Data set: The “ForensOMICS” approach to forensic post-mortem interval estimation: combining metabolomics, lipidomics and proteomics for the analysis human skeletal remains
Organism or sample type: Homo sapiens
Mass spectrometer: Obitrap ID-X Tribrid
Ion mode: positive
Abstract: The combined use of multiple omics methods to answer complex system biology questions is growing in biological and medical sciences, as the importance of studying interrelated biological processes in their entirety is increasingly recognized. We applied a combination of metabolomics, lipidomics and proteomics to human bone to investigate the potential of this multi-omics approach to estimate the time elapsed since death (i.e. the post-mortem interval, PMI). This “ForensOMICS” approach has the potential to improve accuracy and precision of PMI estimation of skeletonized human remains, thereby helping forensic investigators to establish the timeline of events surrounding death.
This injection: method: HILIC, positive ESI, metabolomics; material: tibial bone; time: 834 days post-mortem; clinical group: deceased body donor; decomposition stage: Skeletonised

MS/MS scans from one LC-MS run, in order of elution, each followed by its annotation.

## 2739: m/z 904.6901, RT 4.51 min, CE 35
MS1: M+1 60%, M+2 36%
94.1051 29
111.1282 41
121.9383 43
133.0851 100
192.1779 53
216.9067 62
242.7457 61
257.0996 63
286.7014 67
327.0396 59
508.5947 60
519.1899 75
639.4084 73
No confident match or formula.

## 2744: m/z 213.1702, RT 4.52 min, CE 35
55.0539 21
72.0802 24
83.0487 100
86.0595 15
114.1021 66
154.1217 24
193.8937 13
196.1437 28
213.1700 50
Ion C10H21N4O+, likely [M+H]+ of C10H20N4O; structure open. Confidence 0.96.
Peaks:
  55.0539 C4H7+
  72.0802 C4H10N+
  83.0487 C5H7O+
  86.0595 C4H8NO+
  114.1021 C5H12N3+ (C5H9NO lost)
  154.1217 C9H16NO+ (CH5N3 lost)
  196.1437 C10H18N3O+ (NH3 lost)
  213.1700 C10H21N4O+ precursor
Structure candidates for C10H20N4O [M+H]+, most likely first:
  9% CC(C)=CC(=O)NCCCCNC(=N)N (in silico)
  5% CC=C(C)C(=O)NCCCCNC(=N)N (in silico)
  4% CCC=CC(=O)NCCCCNC(=N)N (in silico)
  82% not listed

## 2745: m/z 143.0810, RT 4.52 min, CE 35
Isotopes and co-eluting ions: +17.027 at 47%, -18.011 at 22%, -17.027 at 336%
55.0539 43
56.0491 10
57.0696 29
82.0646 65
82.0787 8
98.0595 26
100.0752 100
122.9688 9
Ion formula C6H11N2O2+; adduct and structure open. May be an in-source fragment. Confidence 1.00.
Peaks:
  55.0539 C4H7+ (C2H4N2O2 lost)
  56.0491 C3H6N+ (C3H5NO2 lost)
  57.0696 C4H9+ (C2H2N2O2 lost)
  82.0646 C5H8N+ (CH3NO2 lost)
  98.0595 C5H8NO+ (CH3NO lost)
  100.0752 C5H10NO+ (HNCO lost)

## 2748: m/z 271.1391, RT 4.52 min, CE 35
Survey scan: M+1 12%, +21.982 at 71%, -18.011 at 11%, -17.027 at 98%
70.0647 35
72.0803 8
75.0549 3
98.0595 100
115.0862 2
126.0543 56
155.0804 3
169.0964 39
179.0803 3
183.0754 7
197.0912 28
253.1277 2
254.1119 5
Ion C11H19N4O4+, likely [M+H]+ of C11H18N4O4; structure open. Confidence 0.99.
Peaks:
  70.0647 C4H8N+
  72.0803 C4H10N+
  98.0595 C5H8NO+
  126.0543 C6H8NO2+
  169.0964 C8H13N2O2+
  183.0754 C8H11N2O3+ (C3H8N2O lost)
  197.0912 C9H13N2O3+ (C2H6N2O lost)
  254.1119 C11H16N3O4+ (NH3 lost)
Structure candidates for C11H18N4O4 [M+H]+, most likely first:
  15% CC(NC(=O)C1CCCN1C=O)C(=O)NCC(N)=O (in silico)
  85% not listed

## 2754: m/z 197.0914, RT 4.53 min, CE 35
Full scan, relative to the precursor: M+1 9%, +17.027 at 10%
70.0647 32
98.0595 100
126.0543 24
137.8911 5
Ion formula C9H13N2O3+; adduct and structure open. Confidence 0.99.
Peaks:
  70.0647 C4H8N+
  98.0595 C5H8NO+ (C4H5NO2 lost)
  126.0543 C6H8NO2+ (C3H5NO lost)
Structure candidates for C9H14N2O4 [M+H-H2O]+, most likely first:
  23% 2-[[2-(2-oxopyrrolidin-1-yl)acetyl]amino]propanoic acid, CC(NC(=O)CN1CCCC1=O)C(=O)O
  77% not listed

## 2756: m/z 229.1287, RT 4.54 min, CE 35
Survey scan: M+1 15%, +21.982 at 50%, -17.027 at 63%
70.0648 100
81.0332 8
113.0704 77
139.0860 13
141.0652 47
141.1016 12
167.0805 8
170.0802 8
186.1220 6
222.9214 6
Ion C9H17N4O3+, likely [M+H]+ of C9H16N4O3; structure open. Likely class: Carboxylic acids and derivatives. Confidence 0.97.
Peaks:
  70.0648 C4H8N+
  81.0332 C5H5O+
  113.0704 C5H9N2O+
  139.0860 C7H11N2O+ (C2H6N2O2 lost)
  141.0652 C6H9N2O2+ (C3H8N2O lost)
  141.1016 C7H13N2O+ (C2H4N2O2 lost)
  167.0805 C8H11N2O2+ (CH6N2O lost)
  170.0802 C8H12NO3+ (CH5N3 lost)
  186.1220 C8H16N3O2+ (HNCO lost)
Structure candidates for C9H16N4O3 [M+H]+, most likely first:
  10% CC(NC(=O)C1CCCN1C(N)=O)C(N)=O (in silico)
  90% not listed

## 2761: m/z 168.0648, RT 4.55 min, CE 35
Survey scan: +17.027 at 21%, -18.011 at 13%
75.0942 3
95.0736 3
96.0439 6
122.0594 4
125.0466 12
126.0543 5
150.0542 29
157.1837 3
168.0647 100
Ion C8H10NO3+, likely [M+H]+ of C8H9NO3; structure open. Confidence 0.85.
Peaks:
  96.0439 C5H6NO+ (C3H4O2 lost)
  122.0594 C7H8NO+ (CH2O2 lost)
  125.0466 C6H7NO2+•
  126.0543 C6H8NO2+ (C2H2O lost)
  150.0542 C8H8NO2+ (H2O lost)
  168.0647 C8H10NO3+ precursor

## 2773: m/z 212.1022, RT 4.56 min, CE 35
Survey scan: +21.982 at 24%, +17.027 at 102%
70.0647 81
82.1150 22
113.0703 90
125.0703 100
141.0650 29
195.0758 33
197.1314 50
Ion formula C9H14N3O3+; adduct and structure open. Confidence 0.97.
Peaks:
  70.0647 C4H8N+
  113.0703 C5H9N2O+ (C4H5NO2 lost)
  125.0703 C6H9N2O+ (C3H5NO2 lost)
  141.0650 C6H9N2O2+ (C3H5NO lost)
  195.0758 C9H11N2O3+ (NH3 lost)

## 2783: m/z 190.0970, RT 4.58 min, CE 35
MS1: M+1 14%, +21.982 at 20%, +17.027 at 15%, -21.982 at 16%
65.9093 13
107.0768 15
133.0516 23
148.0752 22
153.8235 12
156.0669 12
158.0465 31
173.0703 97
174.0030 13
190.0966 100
Ion formula C10H12N3O+; adduct and structure open. Confidence 0.93.
Peaks:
  133.0516 C8H7NO+•
  148.0752 C9H10NO+ (CH2N2 lost)
  156.0669 C10H8N2+•
  158.0465 C9H6N2O+•
  173.0703 C10H9N2O+ (NH3 lost)
  190.0966 C10H12N3O+ precursor

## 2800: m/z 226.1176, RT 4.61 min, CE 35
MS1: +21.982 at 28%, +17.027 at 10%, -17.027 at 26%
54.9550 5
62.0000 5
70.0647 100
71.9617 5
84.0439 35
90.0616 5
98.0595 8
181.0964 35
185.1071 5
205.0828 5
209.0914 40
Ion C10H16N3O3+, likely [M+H]+ of C10H15N3O3; structure open. Likely class: Carboxylic acids and derivatives. Confidence 0.86.
Peaks:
  70.0647 C4H8N+
  84.0439 C4H6NO+
  98.0595 C5H8NO+
  181.0964 C9H13N2O2+ (CH3NO lost)
  209.0914 C10H13N2O3+ (NH3 lost)
Structure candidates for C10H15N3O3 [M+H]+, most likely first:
  20% NC(=O)CCC1NC(=O)C2CCCN2C1=O (in silico)
  4% NC(=O)C1CCC(=O)N2CCCC2C(=O)N1
  3% NC(=O)C1CCCN1C(=O)C1CCC(=O)N1
  73% not listed

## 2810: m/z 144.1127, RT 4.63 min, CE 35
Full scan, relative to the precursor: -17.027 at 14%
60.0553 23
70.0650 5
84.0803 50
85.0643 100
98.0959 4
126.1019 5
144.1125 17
Ion C6H14N3O+, likely [M+H]+ of C6H13N3O; structure open. Confidence 0.99.
Peaks:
  70.0650 C4H8N+ (C2H6N2O lost)
  84.0803 C5H10N+ (CH4N2O lost)
  85.0643 C5H9O+ (CH5N3 lost)
  126.1019 C6H12N3+ (H2O lost)
  144.1125 C6H14N3O+ precursor
Structure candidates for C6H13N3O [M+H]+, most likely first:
  28% 2-(4-oxopentyl)guanidine, CC(=O)CCCN=C(N)N
  72% not listed

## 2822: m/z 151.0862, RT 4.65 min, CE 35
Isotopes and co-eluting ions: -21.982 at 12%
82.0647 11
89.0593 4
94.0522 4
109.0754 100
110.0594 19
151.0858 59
Ion C8H11N2O+, likely [M+H]+ of C8H10N2O; structure open. Confidence 0.99.
Peaks:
  82.0647 C5H8N+ (C3H3NO lost)
  109.0754 C6H9N2+ (C2H2O lost)
  110.0594 C6H8NO+ (C2H3N lost)
  151.0858 C8H11N2O+ precursor

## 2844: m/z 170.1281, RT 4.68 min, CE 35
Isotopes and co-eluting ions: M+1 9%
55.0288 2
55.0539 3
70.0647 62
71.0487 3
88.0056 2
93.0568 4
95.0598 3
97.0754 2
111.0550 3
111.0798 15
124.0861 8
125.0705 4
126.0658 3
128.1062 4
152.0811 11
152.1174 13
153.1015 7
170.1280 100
Ion formula C8H16N3O+; adduct and structure open. Confidence 0.98.
Peaks:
  55.0539 C4H7+
  70.0647 C4H8N+
  71.0487 C4H7O+ (C4H9N3 lost)
  95.0598 C5H7N2+ (C3H9NO lost)
  111.0550 C5H7N2O+ (C3H9N lost)
  111.0798 C7H11O+ (CH5N3 lost)
  124.0861 C6H10N3+ (C2H6O lost)
  125.0705 C6H9N2O+ (C2H7N lost)
  126.0658 C5H8N3O+ (C3H8 lost)
  128.1062 C7H14NO+ (CH2N2 lost)
  152.1174 C8H14N3+ (H2O lost)
  153.1015 C8H13N2O+ (NH3 lost)
  170.1280 C8H16N3O+ precursor

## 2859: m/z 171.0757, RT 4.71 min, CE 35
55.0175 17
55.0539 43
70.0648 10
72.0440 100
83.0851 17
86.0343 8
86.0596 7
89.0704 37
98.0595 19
Ion formula C7H11N2O3+; adduct and structure open. Confidence 0.99.
Peaks:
  55.0175 C3H3O+
  55.0539 C4H7+
  70.0648 C4H8N+
  72.0440 C3H6NO+ (C4H5NO2 lost)
  83.0851 C6H11+ (CN2O3 lost)
  86.0596 C4H8NO+ (C3H3NO2 lost)
  89.0704 C3H9N2O+ (C4H2O2 lost)
  98.0595 C5H8NO+ (C2H3NO2 lost)

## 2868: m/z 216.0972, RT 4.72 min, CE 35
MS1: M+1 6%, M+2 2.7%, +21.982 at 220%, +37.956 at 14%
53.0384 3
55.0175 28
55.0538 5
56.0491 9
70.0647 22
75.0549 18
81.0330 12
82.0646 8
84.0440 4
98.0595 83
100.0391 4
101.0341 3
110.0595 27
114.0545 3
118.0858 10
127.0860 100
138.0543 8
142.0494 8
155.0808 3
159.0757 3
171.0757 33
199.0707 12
Ion C8H14N3O4+, likely [M+H]+ of C8H13N3O4; structure open. Confidence 0.86.
Peaks:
  55.0175 C3H3O+
  55.0538 C4H7+
  56.0491 C3H6N+
  70.0647 C4H8N+
  75.0549 C2H7N2O+
  81.0330 C5H5O+
  82.0646 C5H8N+
  98.0595 C5H8NO+
  100.0391 C4H6NO2+
  110.0595 C6H8NO+
  118.0858 C5H12NO2+ (C3H2N2O2 lost)
  127.0860 C6H11N2O+ (C2H3NO3 lost)
  138.0543 C7H8NO2+ (CH6N2O2 lost)
  142.0494 C6H8NO3+ (C2H6N2O lost)
  171.0757 C7H11N2O3+ (CH3NO lost)
  199.0707 C8H11N2O4+ (NH3 lost)

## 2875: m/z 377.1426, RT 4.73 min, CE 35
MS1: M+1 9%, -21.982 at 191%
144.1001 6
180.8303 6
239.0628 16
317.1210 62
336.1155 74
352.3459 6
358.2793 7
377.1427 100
No confident match or formula.

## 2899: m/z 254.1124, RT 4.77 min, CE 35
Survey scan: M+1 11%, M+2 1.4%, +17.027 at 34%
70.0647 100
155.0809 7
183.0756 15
Ion formula C11H16N3O4+; adduct and structure open. Confidence 0.99.
Peaks:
  70.0647 C4H8N+
  155.0809 C7H11N2O2+ (C4H5NO2 lost)
  183.0756 C8H11N2O3+ (C3H5NO lost)

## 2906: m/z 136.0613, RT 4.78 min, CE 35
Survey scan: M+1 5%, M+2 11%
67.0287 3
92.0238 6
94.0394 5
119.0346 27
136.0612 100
Ion formula C5H6N5+; adduct and structure open. Likely class: Imidazopyrimidines. Confidence 1.00.
Peaks:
  67.0287 C3H3N2+ (C2H3N3 lost)
  92.0238 C4H2N3+ (CH4N2 lost)
  94.0394 C4H4N3+ (CH2N2 lost)
  119.0346 C5H3N4+ (NH3 lost)
  136.0612 C5H6N5+ precursor

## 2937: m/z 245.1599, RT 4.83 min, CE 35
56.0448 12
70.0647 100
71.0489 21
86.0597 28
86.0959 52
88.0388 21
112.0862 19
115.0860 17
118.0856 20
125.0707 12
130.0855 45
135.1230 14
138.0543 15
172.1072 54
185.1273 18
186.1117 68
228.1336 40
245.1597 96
Ion C10H21N4O3+, likely [M+H]+ of C10H20N4O3; structure open. Confidence 0.85.
Peaks:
  70.0647 C4H8N+
  71.0489 C4H7O+
  86.0597 C4H8NO+
  86.0959 C5H12N+
  88.0388 C3H6NO2+
  112.0862 C5H10N3+
  115.0860 C5H11N2O+
  118.0856 C5H12NO2+
  125.0707 C6H9N2O+
  130.0855 C6H12NO2+
  135.1230 C4H15N4O+
  138.0543 C7H8NO2+
  172.1072 C7H14N3O2+ (C3H7NO lost)
  185.1273 C9H17N2O2+ (CH4N2O lost)
  186.1117 C9H16NO3+ (CH5N3 lost)
  228.1336 C10H18N3O3+ (NH3 lost)
  245.1597 C10H21N4O3+ precursor
Structure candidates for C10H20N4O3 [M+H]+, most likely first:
  5% CCC(=O)NC(CCCN=C(N)N)C(=O)OC
  5% C4:0 N-Acyl Arginine, CCCC(=O)NC(CCCNC(=N)N)C(=O)O (in silico)
  90% not listed

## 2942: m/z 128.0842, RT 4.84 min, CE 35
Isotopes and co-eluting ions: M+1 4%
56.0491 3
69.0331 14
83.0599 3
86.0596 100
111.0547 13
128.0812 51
Ion C5H10N3O+, likely [M+H]+ of C5H9N3O; structure open. Confidence 0.90.
Peaks:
  69.0331 C4H5O+ (CH5N3 lost)
  86.0596 C4H8NO+ (CH2N2 lost)
  111.0547 C5H7N2O+ (NH3 lost)
  128.0812 C5H10N3O+ precursor
Structure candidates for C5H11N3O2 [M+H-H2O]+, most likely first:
  11% 4-guanidinobutanoic acid, NC(N)=NCCCC(=O)O
  89% not listed

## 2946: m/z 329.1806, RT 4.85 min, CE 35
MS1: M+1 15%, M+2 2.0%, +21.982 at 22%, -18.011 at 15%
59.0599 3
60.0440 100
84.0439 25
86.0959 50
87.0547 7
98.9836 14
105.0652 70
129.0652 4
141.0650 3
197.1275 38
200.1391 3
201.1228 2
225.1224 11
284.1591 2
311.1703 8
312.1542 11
Ion C14H25N4O5+, likely [M+H]+ of C14H24N4O5; structure open. Confidence 0.96.
Peaks:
  60.0440 C2H6NO+
  84.0439 C4H6NO+
  86.0959 C5H12N+
  87.0547 C3H7N2O+
  105.0652 C3H9N2O2+
  197.1275 C10H17N2O2+
  225.1224 C11H17N2O3+
  311.1703 C14H23N4O4+ (H2O lost)
  312.1542 C14H22N3O5+ (NH3 lost)
Structure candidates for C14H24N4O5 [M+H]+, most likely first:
  15% CC(C)CC(NC(=O)C1CCC(=O)N1)C(=O)NC(CO)C(N)=O (in silico)
  85% not listed

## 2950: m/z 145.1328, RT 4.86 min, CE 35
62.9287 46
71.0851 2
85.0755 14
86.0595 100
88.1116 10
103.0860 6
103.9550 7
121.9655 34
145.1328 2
Ion C7H17N2O+, likely [M+H]+ of C7H16N2O; structure open. Confidence 0.94.
Peaks:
  85.0755 C4H9N2+ (C3H8O lost)
  86.0595 C4H8NO+ (C3H9N lost)
  88.1116 C5H14N+ (C2H3NO lost)
  103.0860 C4H11N2O+ (C3H6 lost)
  145.1328 C7H17N2O+ precursor

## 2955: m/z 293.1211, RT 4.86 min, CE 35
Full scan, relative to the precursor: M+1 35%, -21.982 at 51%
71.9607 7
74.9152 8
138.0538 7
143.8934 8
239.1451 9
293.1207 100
Unknown.

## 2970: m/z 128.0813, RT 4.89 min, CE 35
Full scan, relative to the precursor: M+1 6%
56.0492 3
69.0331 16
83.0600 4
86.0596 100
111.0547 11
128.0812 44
Ion formula C5H10N3O+; adduct and structure open. Confidence 1.00.
Peaks:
  69.0331 C4H5O+ (CH5N3 lost)
  86.0596 C4H8NO+ (CH2N2 lost)
  111.0547 C5H7N2O+ (NH3 lost)
  128.0812 C5H10N3O+ precursor
Structure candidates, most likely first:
  7% 4-guanidinobutanoic acid, NC(N)=NCCCC(=O)O as [M+H-H2O]+
  4% NC1=NCCCC(=O)N1 as [M+H]+ (in silico)
  89% not listed

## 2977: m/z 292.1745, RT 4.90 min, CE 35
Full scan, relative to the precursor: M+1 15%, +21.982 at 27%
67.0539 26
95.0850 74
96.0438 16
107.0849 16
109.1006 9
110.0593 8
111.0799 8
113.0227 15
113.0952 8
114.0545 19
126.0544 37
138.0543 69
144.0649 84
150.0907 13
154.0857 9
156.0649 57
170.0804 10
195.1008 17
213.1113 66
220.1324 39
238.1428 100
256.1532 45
Ion C13H26NO6+, likely [M+H]+ of C13H25NO6; structure open. Likely class: Organooxygen compounds. Confidence 0.82.
Peaks:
  67.0539 C5H7+
  95.0850 C7H11+
  96.0438 C5H6NO+
  107.0849 C8H11+
  109.1006 C8H13+
  110.0593 C6H8NO+
  111.0799 C7H11O+
  113.0227 C5H5O3+
  113.0952 C7H13O+
  114.0545 C5H8NO2+
  126.0544 C6H8NO2+
  138.0543 C7H8NO2+
  144.0649 C6H10NO3+
  150.0907 C9H12NO+
  154.0857 C8H12NO2+
  156.0649 C7H10NO3+
  195.1008 C11H15O3+ (C2H11NO3 lost)
  213.1113 C11H17O4+ (C2H9NO2 lost)
  220.1324 C13H18NO2+ (H8O4 lost)
  238.1428 C13H20NO3+ (3 H2O lost)
  256.1532 C13H22NO4+ (2 H2O lost)
